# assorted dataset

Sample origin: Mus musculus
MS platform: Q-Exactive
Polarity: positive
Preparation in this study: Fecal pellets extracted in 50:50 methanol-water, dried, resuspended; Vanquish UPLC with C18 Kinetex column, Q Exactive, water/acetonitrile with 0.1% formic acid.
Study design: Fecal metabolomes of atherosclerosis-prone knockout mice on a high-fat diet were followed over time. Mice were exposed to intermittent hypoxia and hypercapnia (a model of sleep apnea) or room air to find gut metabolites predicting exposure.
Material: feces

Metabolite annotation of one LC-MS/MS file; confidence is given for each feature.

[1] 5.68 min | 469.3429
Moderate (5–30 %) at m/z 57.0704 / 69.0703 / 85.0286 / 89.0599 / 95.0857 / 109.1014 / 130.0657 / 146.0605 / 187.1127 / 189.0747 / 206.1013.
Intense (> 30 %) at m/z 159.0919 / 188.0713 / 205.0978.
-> Ion C29H45N2O3+, likely [M+H]+ of C29H44N2O3; structure open. Likely class: Carboxylic acids and derivatives. (p = 0.94).
Peaks: m/z 57.0704 C4H9+; m/z 69.0703 C5H9+; m/z 85.0286 C4H5O2+; m/z 95.0857 C7H11+; m/z 109.1014 C8H13+; m/z 130.0657 C9H8N+; m/z 146.0605 C9H8NO+; m/z 159.0919 C10H11N2+; m/z 187.1127 C13H15O+; m/z 188.0713 C11H10NO2+; m/z 205.0978 C11H13N2O2+

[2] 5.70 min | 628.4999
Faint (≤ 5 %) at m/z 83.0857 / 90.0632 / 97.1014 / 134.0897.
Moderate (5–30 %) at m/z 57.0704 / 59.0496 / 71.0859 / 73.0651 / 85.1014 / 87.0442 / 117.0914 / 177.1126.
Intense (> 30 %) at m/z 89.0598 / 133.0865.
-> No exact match. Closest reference: Polidocanol, CCCCCCCCCCCCOCCOCCOCCOCCOCCOCCOCCOCCOCCO ([M+NH4]+ 600.4681), shifted by +28.0313 (+C2H4). So [M+NH4]+ of C32H66O10. Probably C2H4 more (chain two carbons longer, or two methyls); the site is not known.
Peaks: m/z 57.0704 C4H9+; m/z 71.0859 C5H11+; m/z 73.0651 C4H9O+; m/z 83.0857 C6H11+; m/z 85.1014 C6H13+; m/z 87.0442 C4H7O2+; m/z 89.0598 C4H9O2+; m/z 97.1014 C7H13+; m/z 117.0914 C6H13O2+; m/z 133.0865 C6H13O3+; m/z 177.1126 C8H17O4+

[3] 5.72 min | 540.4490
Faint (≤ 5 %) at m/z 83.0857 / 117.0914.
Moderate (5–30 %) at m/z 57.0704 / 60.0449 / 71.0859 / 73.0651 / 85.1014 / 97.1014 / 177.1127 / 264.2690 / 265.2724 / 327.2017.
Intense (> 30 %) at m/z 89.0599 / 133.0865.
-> Ion C28H62NO8+, likely [M+NH4]+ of C28H58O8; structure open. Likely class: Organooxygen compounds. (p = 0.97).
Peaks: m/z 57.0704 C4H9+; m/z 71.0859 C5H11+; m/z 73.0651 C4H9O+; m/z 83.0857 C6H11+; m/z 85.1014 C6H13+; m/z 97.1014 C7H13+; m/z 117.0914 C6H13O2+; m/z 264.2690 C18H34N+; m/z 327.2017 C14H31O8+
Chance of each structure for C28H58O8 [M+NH4]+: CCCCCCCCCCCCCCOCCOCCOCCOCCOCCOCCOCCO, p=0.48; other, p=0.52

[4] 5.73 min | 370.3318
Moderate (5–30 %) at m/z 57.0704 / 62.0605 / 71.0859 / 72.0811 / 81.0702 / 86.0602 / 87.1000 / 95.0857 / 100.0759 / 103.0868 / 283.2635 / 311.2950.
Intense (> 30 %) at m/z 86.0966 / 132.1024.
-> Ion C22H44NO3+, likely [M+H]+ of C22H43NO3; structure open. Likely class: Carboxylic acids and derivatives. (p = 0.95).
Peaks: m/z 57.0704 C4H9+; m/z 62.0605 C2H8NO+; m/z 71.0859 C5H11+; m/z 72.0811 C4H10N+; m/z 81.0702 C6H9+; m/z 86.0602 C4H8NO+; m/z 86.0966 C5H12N+; m/z 95.0857 C7H11+; m/z 100.0759 C5H10NO+; m/z 132.1024 C6H14NO2+; m/z 283.2635 C18H35O2+ (C4H9NO lost); m/z 311.2950 C20H39O2+ (C2H5NO lost)
Chance of each structure for C22H43NO3 [M+H]+: Leu-C16:0, CCCCCCCCCCCCCCCC(=O)NC(CC(C)C)C(=O)O, p=0.30; N-Palmitoyl isoleucine, CCCCCCCCCCCCCCCC(=O)NC(C(=O)O)C(C)CC, p=0.09; other, p=0.61

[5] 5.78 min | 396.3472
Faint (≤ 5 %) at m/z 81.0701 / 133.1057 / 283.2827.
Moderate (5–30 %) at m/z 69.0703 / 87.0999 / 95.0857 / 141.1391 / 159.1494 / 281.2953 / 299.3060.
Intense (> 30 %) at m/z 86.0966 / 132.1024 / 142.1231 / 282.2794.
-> Ion C24H46NO3+, likely [M+H]+ of C24H45NO3; structure open. Likely class: Carboxylic acids and derivatives. (p = 0.89).
Peaks: m/z 69.0703 C5H9+; m/z 81.0701 C6H9+; m/z 86.0966 C5H12N+; m/z 95.0857 C7H11+; m/z 132.1024 C6H14NO2+; m/z 142.1231 C8H16NO+; m/z 282.2794 C18H36NO+

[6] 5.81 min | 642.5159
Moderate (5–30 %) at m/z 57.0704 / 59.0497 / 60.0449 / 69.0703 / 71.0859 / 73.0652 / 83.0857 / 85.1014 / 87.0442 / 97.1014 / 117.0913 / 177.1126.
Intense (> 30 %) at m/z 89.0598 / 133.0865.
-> Ion C33H72NO10+, likely [M+NH4]+ of C33H68O10; structure open. Likely class: Organooxygen compounds. (p = 0.96).
Peaks: m/z 57.0704 C4H9+; m/z 59.0497 C3H7O+; m/z 69.0703 C5H9+; m/z 71.0859 C5H11+; m/z 73.0652 C4H9O+; m/z 83.0857 C6H11+; m/z 85.1014 C6H13+; m/z 87.0442 C4H7O2+; m/z 89.0598 C4H9O2+; m/z 97.1014 C7H13+; m/z 117.0913 C6H13O2+; m/z 133.0865 C6H13O3+; m/z 177.1126 C8H17O4+
Chance of each structure for C33H68O10 [M+NH4]+: CCCCCCCCCCCCCCCOCCOCCOCCOCCOCCOCCOCCOCCOCCO, p=0.30; other, p=0.70

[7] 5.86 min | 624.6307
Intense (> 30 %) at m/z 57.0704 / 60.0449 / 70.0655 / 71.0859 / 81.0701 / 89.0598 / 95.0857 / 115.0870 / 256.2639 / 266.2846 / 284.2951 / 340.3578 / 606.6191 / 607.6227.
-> Ion C40H82NO3+, likely [M+H]+ of C40H81NO3; structure open. Likely class: Sphingolipids. (p = 0.96).
Peaks: m/z 57.0704 C4H9+; m/z 60.0449 C2H6NO+; m/z 70.0655 C4H8N+; m/z 71.0859 C5H11+; m/z 81.0701 C6H9+; m/z 95.0857 C7H11+; m/z 256.2639 C16H34NO+; m/z 266.2846 C18H36N+; m/z 284.2951 C18H38NO+; m/z 340.3578 C22H46NO+; m/z 606.6191 C40H80NO2+ (H2O lost)

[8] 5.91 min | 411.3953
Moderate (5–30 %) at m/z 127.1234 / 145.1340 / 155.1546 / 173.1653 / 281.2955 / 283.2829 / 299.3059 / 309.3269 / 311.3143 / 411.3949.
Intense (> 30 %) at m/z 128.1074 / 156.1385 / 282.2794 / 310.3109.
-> Ion formula probably C25H51N2O2+. (p = 0.62).
Peaks: m/z 127.1234 C7H15N2+; m/z 128.1074 C7H14NO+; m/z 145.1340 C7H17N2O+; m/z 155.1546 C9H19N2+; m/z 156.1385 C9H18NO+; m/z 173.1653 C9H21N2O+; m/z 281.2955 C18H37N2+; m/z 282.2794 C18H36NO+; m/z 299.3059 C18H39N2O+; m/z 309.3269 C20H41N2+; m/z 310.3109 C20H40NO+; m/z 411.3949 precursor
Chance of each structure for C25H50N2O2 [M+H]+: 16-methyl-N-(3-morpholin-4-ylpropyl)heptadecanamide, CC(C)CCCCCCCCCCCCCCC(=O)NCCCN1CCOCC1, p=0.07; CCCCCCCCCCCCCCCCCC(=O)NCCCCCNC(C)=O (in silico), p=0.04; other, p=0.89

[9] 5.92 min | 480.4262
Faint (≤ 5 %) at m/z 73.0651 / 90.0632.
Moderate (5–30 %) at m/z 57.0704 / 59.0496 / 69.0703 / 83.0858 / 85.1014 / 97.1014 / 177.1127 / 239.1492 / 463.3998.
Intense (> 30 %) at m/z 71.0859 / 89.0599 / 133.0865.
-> Ion C26H58NO6+, likely [M+NH4]+ of C26H54O6; structure open. (p = 0.97).
Peaks: m/z 57.0704 C4H9+; m/z 59.0496 C3H7O+; m/z 69.0703 C5H9+; m/z 71.0859 C5H11+; m/z 73.0651 C4H9O+; m/z 83.0858 C6H11+; m/z 85.1014 C6H13+; m/z 97.1014 C7H13+; m/z 239.1492 C10H23O6+; m/z 463.3998 C26H55O6+ (NH3 lost)
Chance of each structure for C26H54O6 [M+NH4]+: 2-[2-[2-[2-(2-hexadecoxyethoxy)ethoxy]ethoxy]ethoxy]ethanol, CCCCCCCCCCCCCCCCOCCOCCOCCOCCOCCO, p=0.43; other, p=0.57

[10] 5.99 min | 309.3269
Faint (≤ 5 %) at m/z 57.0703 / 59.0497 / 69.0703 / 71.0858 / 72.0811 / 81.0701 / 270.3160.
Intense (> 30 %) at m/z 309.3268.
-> Ion formula C20H41N2+; adduct and structure open. (p = 0.92).
Peaks: m/z 57.0703 C4H9+; m/z 69.0703 C5H9+; m/z 71.0858 C5H11+; m/z 72.0811 C4H10N+; m/z 81.0701 C6H9+; m/z 270.3160 C18H40N+ (C2HN lost); m/z 309.3268 precursor

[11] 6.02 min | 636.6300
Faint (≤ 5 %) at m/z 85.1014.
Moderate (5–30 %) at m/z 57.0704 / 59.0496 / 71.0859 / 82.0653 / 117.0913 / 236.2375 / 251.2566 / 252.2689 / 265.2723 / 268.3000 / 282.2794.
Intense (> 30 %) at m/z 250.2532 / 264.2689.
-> Cer 41:1;O2, C41H81NO3, [M+H]+; ceramide by its class-specific fragments.
Peaks: m/z 57.0704 C4H9+; m/z 59.0496 C3H7O+; m/z 71.0859 C5H11+; m/z 82.0653 C5H8N+; m/z 117.0913 C6H13O2+; m/z 236.2375 C16H30N+; m/z 250.2532 C17H32N+; m/z 252.2689 C17H34N+; m/z 264.2689 C18H34N+; m/z 268.3000 C18H38N+; m/z 282.2794 C18H36NO+

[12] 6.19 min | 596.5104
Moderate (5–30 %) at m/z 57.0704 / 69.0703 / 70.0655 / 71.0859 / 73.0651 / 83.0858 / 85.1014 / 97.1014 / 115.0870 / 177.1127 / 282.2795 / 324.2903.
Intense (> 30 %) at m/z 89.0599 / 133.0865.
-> Ion C32H70NO8+, likely [M+NH4]+ of C32H66O8; structure open. Likely class: Organooxygen compounds. (p = 0.95).
Peaks: m/z 57.0704 C4H9+; m/z 69.0703 C5H9+; m/z 71.0859 C5H11+; m/z 73.0651 C4H9O+; m/z 83.0858 C6H11+; m/z 85.1014 C6H13+; m/z 97.1014 C7H13+; m/z 282.2795 C18H36NO+; m/z 324.2903 C20H38NO2+
Chance of each structure for C32H66O8 [M+NH4]+: CCCCCCCCCCCCCCCCCCOCCOCCOCCOCCOCCOCCOCCO, p=0.51; other, p=0.49

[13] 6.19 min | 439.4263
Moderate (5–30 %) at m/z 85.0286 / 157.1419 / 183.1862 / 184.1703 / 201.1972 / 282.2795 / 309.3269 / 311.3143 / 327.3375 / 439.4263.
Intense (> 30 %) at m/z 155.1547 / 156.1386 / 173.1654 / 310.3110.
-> Ion C27H55N2O2+, likely [M+H]+ of C27H54N2O2; structure open. (p = 0.98).
Peaks: m/z 85.0286 C4H5O2+; m/z 155.1547 C9H19N2+; m/z 156.1386 C9H18NO+; m/z 173.1654 C9H21N2O+; m/z 183.1862 C11H23N2+; m/z 184.1703 C11H22NO+; m/z 201.1972 C11H25N2O+; m/z 282.2795 C18H36NO+; m/z 309.3269 C20H41N2+; m/z 310.3110 C20H40NO+; m/z 327.3375 C20H43N2O+; m/z 439.4263 precursor

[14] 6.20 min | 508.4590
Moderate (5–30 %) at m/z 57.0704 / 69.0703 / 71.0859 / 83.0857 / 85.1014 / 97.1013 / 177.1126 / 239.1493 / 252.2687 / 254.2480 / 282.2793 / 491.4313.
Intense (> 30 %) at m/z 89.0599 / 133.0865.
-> Ion C28H62NO6+, likely [M+NH4]+ of C28H58O6; structure open. Likely class: Organooxygen compounds. (p = 0.91).
Peaks: m/z 57.0704 C4H9+; m/z 69.0703 C5H9+; m/z 71.0859 C5H11+; m/z 83.0857 C6H11+; m/z 85.1014 C6H13+; m/z 97.1013 C7H13+; m/z 239.1493 C10H23O6+; m/z 252.2687 C17H34N+; m/z 254.2480 C16H32NO+; m/z 491.4313 C28H59O6+ (NH3 lost)
Chance of each structure for C28H58O6 [M+NH4]+: 2-[2-[2-[2-(2-octadecoxyethoxy)ethoxy]ethoxy]ethoxy]ethanol, CCCCCCCCCCCCCCCCCCOCCOCCOCCOCCOCCO, p=0.49; other, p=0.51

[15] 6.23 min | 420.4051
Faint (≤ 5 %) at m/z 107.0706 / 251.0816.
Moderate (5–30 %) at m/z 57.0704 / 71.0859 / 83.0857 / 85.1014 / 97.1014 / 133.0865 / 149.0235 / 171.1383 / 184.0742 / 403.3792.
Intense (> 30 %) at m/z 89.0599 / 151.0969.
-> Ion C24H54NO4+, likely [M+NH4]+ of C24H50O4; structure open. Likely class: Organooxygen compounds. (p = 0.98).
Peaks: m/z 57.0704 C4H9+; m/z 71.0859 C5H11+; m/z 83.0857 C6H11+; m/z 85.1014 C6H13+; m/z 97.1014 C7H13+; m/z 107.0706 C4H11O3+; m/z 151.0969 C6H15O4+; m/z 171.1383 C10H19O2+; m/z 403.3792 C24H51O4+ (NH3 lost)
Chance of each structure for C24H50O4 [M+NH4]+: 2-[2-(2-octadecoxyethoxy)ethoxy]ethanol, CCCCCCCCCCCCCCCCCCOCCOCCOCCO, p=0.46; CC(C)CCCCCCCCCCCCCCCOCCOCCOCCO (in silico), p=0.06; other, p=0.48

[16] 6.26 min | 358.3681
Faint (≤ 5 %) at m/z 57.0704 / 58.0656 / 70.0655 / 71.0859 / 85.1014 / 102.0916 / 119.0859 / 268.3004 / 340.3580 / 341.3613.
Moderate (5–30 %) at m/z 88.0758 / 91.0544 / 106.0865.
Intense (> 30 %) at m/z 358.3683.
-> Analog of Lauryldiethanolamine (CCCCCCCCCCCCN(CCO)CCO); mass difference +84.0939, +C6H12. That gives C22H47NO2 ([M+H]+). The link is tentative.
Peaks: m/z 57.0704 C4H9+; m/z 58.0656 C3H8N+; m/z 70.0655 C4H8N+; m/z 71.0859 C5H11+; m/z 85.1014 C6H13+; m/z 88.0758 C4H10NO+; m/z 102.0916 C5H12NO+; m/z 106.0865 C4H12NO2+; m/z 340.3580 C22H46NO+ (H2O lost); m/z 358.3683 precursor

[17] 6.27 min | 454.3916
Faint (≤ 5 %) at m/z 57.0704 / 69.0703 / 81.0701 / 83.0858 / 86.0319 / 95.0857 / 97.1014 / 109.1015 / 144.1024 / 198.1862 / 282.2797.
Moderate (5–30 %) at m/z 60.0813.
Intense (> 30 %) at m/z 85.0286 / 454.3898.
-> Level 3: CAR 20:1 | C27H51NO4 | [M+H]+. The chain is known only by its carbons and double bonds.
Peaks: m/z 60.0813 C3H10N+; m/z 69.0703 C5H9+; m/z 85.0286 C4H5O2+; m/z 198.1862 C12H24NO+; m/z 454.3898 precursor

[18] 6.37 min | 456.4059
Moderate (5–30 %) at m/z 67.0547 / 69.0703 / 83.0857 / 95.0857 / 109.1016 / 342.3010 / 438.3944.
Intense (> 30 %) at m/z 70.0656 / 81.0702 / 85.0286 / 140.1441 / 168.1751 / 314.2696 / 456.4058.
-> Ion formula probably C27H54NO4+. (p = 0.69).
Peaks: m/z 67.0547 C5H7+; m/z 69.0703 C5H9+; m/z 70.0656 C4H8N+; m/z 81.0702 C6H9+; m/z 83.0857 C6H11+; m/z 85.0286 C4H5O2+; m/z 95.0857 C7H11+; m/z 109.1016 C8H13+; m/z 140.1441 C9H18N+; m/z 168.1751 C11H22N+; m/z 314.2696 C18H36NO3+; m/z 342.3010 C20H40NO3+; m/z 438.3944 C27H52NO3+ (H2O lost); m/z 456.4058 precursor

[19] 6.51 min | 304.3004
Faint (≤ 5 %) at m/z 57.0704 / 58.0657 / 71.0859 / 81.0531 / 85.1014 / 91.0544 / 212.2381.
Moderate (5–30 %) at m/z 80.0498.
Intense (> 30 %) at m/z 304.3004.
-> Ion formula C21H38N+; adduct and structure open. (p = 1.00).
Peaks: m/z 57.0704 C4H9+; m/z 71.0859 C5H11+; m/z 80.0498 C5H6N+; m/z 91.0544 C7H7+; m/z 212.2381 C14H30N+ (C7H8 lost); m/z 304.3004 precursor

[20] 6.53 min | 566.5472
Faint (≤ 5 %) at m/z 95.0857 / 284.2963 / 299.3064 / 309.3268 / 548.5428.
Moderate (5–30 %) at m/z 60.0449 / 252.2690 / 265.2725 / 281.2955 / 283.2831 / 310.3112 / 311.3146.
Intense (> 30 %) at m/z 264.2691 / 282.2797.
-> Unassigned.

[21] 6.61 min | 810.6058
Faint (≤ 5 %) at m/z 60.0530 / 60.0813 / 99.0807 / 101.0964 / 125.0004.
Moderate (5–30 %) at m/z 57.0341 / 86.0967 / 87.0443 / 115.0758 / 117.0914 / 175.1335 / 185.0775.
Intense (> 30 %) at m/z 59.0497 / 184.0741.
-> [M+H]+ of PC 38:4, C46H84NO8P (rule-based lipid annotation). Sum composition; the individual chains are not resolved.
Peaks: m/z 57.0341 C3H5O+; m/z 59.0497 C3H7O+; m/z 86.0967 C5H12N+; m/z 87.0443 C4H7O2+; m/z 115.0758 C6H11O2+; m/z 117.0914 C6H13O2+; m/z 125.0004 C2H6O4P+; m/z 175.1335 C9H19O3+; m/z 184.0741 C5H15NO4P+

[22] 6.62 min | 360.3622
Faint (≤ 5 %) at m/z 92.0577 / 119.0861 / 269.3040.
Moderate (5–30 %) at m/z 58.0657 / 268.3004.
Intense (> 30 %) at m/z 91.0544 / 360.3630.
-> [M]+ of C25H46N: Cetalkonium, CCCCCCCCCCCCCCCC[N+](C)(C)Cc1ccccc1, or an isomer much like it. Likely class: Benzene and substituted derivatives. (p = 0.97).
Peaks: m/z 58.0657 C3H8N+; m/z 91.0544 C7H7+; m/z 119.0861 C9H11+; m/z 268.3004 C18H38N+ (C7H8 lost); m/z 360.3630 precursor
Chance of each structure for C25H46N [M]+: Cetalkonium, CCCCCCCCCCCCCCCC[N+](C)(C)Cc1ccccc1, p=0.97; other, p=0.03

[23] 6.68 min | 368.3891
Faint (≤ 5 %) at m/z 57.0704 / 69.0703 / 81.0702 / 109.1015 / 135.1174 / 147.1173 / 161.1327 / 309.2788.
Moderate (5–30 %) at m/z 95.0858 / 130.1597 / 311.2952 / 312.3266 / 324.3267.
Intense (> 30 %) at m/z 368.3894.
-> Ion C24H50NO+, likely [M+H]+ of C24H49NO; structure open. (p = 0.90).
Peaks: m/z 57.0704 C4H9+; m/z 69.0703 C5H9+; m/z 81.0702 C6H9+; m/z 95.0858 C7H11+; m/z 109.1015 C8H13+; m/z 130.1597 C8H20N+; m/z 135.1174 C10H15+; m/z 312.3266 C20H42NO+ (C4H8 lost); m/z 324.3267 C21H42NO+ (C3H8 lost); m/z 368.3894 precursor
Chance of each structure for C24H49NO [M+H]+: N,N-dibutylhexadecanamide, CCCCCCCCCCCCCCCC(=O)N(CCCC)CCCC, p=0.15; other, p=0.85

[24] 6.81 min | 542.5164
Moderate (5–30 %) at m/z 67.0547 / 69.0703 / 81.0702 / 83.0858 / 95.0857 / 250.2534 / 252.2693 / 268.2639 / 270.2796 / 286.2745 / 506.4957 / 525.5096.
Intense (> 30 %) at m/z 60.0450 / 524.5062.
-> Ion C33H68NO4+, likely [M+H]+ of C33H67NO4; structure open. Likely class: Sphingolipids. (p = 0.95).
Peaks: m/z 60.0450 C2H6NO+; m/z 67.0547 C5H7+; m/z 69.0703 C5H9+; m/z 81.0702 C6H9+; m/z 83.0858 C6H11+; m/z 95.0857 C7H11+; m/z 250.2534 C17H32N+; m/z 252.2693 C17H34N+; m/z 268.2639 C17H34NO+; m/z 270.2796 C17H36NO+; m/z 286.2745 C17H36NO2+; m/z 506.4957 C33H64NO2+ (2 H2O lost); m/z 524.5062 C33H66NO3+ (H2O lost)

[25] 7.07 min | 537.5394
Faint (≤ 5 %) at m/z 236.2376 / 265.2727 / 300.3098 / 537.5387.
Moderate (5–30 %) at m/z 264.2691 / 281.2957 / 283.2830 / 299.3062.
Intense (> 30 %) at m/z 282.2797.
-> No annotation.

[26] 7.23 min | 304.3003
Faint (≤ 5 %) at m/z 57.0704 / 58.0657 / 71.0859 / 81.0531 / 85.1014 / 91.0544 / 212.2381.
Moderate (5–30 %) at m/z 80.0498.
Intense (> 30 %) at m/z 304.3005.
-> Ion formula C21H38N+; adduct and structure open. (p = 1.00).
Peaks: m/z 57.0704 C4H9+; m/z 58.0657 C3H8N+; m/z 71.0859 C5H11+; m/z 80.0498 C5H6N+; m/z 85.1014 C6H13+; m/z 91.0544 C7H7+; m/z 212.2381 C14H30N+ (C7H8 lost); m/z 304.3005 precursor

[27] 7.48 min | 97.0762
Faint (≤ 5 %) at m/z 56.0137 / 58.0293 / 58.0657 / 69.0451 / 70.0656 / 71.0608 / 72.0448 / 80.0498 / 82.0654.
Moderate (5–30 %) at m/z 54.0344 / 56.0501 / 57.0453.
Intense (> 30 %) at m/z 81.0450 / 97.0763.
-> Ion formula C5H9N2+; adduct and structure open. (p = 1.00).
Peaks: m/z 54.0344 C3H4N+ (C2H5N lost); m/z 56.0501 C3H6N+ (C2H3N lost); m/z 57.0453 C2H5N2+ (C3H4 lost); m/z 70.0656 C4H8N+ (HCN lost); m/z 71.0608 C3H7N2+ (C2H2 lost); m/z 81.0450 C4H5N2+ (CH4 lost); m/z 97.0763 precursor

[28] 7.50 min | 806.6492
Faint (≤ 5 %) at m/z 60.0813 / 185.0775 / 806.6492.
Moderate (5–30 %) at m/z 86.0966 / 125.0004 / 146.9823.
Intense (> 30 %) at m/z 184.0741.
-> No annotation.

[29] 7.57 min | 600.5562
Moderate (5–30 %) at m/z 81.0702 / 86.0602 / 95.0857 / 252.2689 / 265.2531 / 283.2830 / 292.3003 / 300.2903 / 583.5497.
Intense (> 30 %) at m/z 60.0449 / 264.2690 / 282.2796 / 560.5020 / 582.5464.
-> Ion formula C36H74NO5+; adduct and structure open. (p = 1.00).
Peaks: m/z 60.0449 C2H6NO+; m/z 81.0702 C6H9+; m/z 86.0602 C4H8NO+; m/z 95.0857 C7H11+; m/z 252.2689 C17H34N+; m/z 264.2690 C18H34N+; m/z 265.2531 C18H33O+; m/z 282.2796 C18H36NO+; m/z 292.3003 C20H38N+; m/z 300.2903 C18H38NO2+; m/z 582.5464 C36H72NO4+ (H2O lost)

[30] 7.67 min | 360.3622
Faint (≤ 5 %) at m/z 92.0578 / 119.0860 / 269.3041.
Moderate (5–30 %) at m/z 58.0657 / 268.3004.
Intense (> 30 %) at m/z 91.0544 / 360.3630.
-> [M]+ of C25H46N: Cetalkonium, CCCCCCCCCCCCCCCC[N+](C)(C)Cc1ccccc1, or an isomer much like it. Likely class: Benzene and substituted derivatives. (p = 0.97).
Peaks: m/z 58.0657 C3H8N+; m/z 91.0544 C7H7+; m/z 268.3004 C18H38N+ (C7H8 lost); m/z 360.3630 precursor
Chance of each structure for C25H46N [M]+: Cetalkonium, CCCCCCCCCCCCCCCC[N+](C)(C)Cc1ccccc1, p=0.97; other, p=0.03

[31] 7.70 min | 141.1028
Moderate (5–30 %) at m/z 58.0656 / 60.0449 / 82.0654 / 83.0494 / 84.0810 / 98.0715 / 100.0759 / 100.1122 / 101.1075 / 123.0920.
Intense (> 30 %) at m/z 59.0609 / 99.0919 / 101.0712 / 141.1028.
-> Ion formula C7H13N2O+; adduct and structure open. (p = 1.00).
Peaks: m/z 58.0656 C3H8N+ (C4H5NO lost); m/z 59.0609 C2H7N2+ (C5H6O lost); m/z 60.0449 C2H6NO+ (C5H7N lost); m/z 82.0654 C5H8N+ (C2H5NO lost); m/z 83.0494 C5H7O+ (C2H6N2 lost); m/z 84.0810 C5H10N+ (C2H3NO lost); m/z 99.0919 C5H11N2+ (C2H2O lost); m/z 100.0759 C5H10NO+ (C2H3N lost); m/z 101.0712 C4H9N2O+ (C3H4 lost); m/z 123.0920 C7H11N2+ (H2O lost); m/z 141.1028 precursor

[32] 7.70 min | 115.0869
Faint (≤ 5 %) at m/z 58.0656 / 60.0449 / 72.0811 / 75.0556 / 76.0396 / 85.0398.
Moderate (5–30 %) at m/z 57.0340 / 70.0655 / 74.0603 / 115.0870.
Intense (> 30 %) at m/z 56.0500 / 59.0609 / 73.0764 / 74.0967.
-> Ion C5H11N2O+, likely [M+H]+ of C5H10N2O; structure open. (p = 0.96).
Peaks: m/z 56.0500 C3H6N+ (C2H5NO lost); m/z 57.0340 C3H5O+ (C2H6N2 lost); m/z 59.0609 C2H7N2+ (C3H4O lost); m/z 60.0449 C2H6NO+ (C3H5N lost); m/z 70.0655 C4H8N+ (CH3NO lost); m/z 73.0764 C3H9N2+ (C2H2O lost); m/z 74.0603 C3H8NO+ (C2H3N lost); m/z 85.0398 C3H5N2O+ (C2H6 lost); m/z 115.0870 precursor
